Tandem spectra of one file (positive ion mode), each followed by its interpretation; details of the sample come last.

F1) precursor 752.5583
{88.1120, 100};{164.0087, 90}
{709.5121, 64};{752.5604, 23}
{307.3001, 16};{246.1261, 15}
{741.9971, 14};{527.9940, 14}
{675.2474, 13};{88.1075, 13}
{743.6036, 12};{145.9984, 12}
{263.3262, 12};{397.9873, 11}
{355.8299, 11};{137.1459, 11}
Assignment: Lipid PE O-36:2 (C41H80NO7P, [M+Na]+); chains and positions are not fixed. This ion alone may not settle the call. Estimated probability 0.92.
Peak formulas, by exact mass: m/z 752.5604 C41H80NNaO7P+ precursor | m/z 709.5121 C39H75NaO7P+ loss of C2H5N | m/z 307.3001 C21H39O+ | m/z 164.0087 C2H8NNaO4P+ | m/z 145.9984 C2H6NNaO3P+ | m/z 88.1120 C5H14N+

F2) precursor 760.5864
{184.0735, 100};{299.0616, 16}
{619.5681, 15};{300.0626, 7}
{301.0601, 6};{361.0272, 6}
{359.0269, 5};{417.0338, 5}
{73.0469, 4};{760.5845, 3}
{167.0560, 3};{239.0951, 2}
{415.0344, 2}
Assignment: The ion is C42H83NO8P+. Class: Glycerophospholipids. Estimated probability 0.99.
Peak formulas, by exact mass: m/z 760.5845 C42H83NO8P+ precursor | m/z 619.5681 C40H75O4+ | m/z 184.0735 C5H15NO4P+

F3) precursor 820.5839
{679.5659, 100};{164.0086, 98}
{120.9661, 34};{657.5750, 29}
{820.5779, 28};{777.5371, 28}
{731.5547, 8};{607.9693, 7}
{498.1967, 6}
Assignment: Likely formula C45H84NO8P ([M+Na]+, ion C45H84NNaO8P+). Estimated probability 0.91.
Peak formulas, by exact mass: m/z 820.5779 C45H84NNaO8P+ precursor | m/z 731.5547 C39H81NaO8P+ loss of C6H3N | m/z 164.0086 C2H8NNaO4P+

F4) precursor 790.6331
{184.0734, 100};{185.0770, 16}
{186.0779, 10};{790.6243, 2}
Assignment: The ion is C44H89NO8P+. Class: Glycerophospholipids. Estimated probability 1.00.
Peak formulas, by exact mass: m/z 790.6243 C44H89NO8P+ precursor | m/z 184.0734 C5H15NO4P+

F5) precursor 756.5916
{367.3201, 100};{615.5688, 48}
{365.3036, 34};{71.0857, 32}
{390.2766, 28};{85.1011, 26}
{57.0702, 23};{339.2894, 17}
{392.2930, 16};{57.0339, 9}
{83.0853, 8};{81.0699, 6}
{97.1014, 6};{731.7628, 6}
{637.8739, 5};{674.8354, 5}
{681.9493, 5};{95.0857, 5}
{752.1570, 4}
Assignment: Lipid PE O-38:3 (C43H82NO7P, [M+H]+); chains and positions are not fixed. Estimated probability 0.97.
Peak formulas, by exact mass: m/z 615.5688 C41H75O3+ | m/z 392.2930 C20H43NO4P+ | m/z 390.2766 C20H41NO4P+ | m/z 367.3201 C23H43O3+ | m/z 339.2894 C21H39O3+ | m/z 97.1014 C7H13+ | m/z 95.0857 C7H11+ | m/z 85.1011 C6H13+ | m/z 83.0853 C6H11+ | m/z 81.0699 C6H9+ | m/z 71.0857 C5H11+ | m/z 57.0702 C4H9+ | m/z 57.0339 C3H5O+

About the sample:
Source: Homo sapiens
MS platform: Thermo Q Exactive Orbitrap
Sample metadata: strain: LNCaP AI; method: positive polarity, reversed-phase C18; material: LNCaP AI cells; extract: butanol-methanol (1:1); chromatography: Reversed phase; Acquity CSH C18 (100 x 2.1mm, 1.7um)
Title: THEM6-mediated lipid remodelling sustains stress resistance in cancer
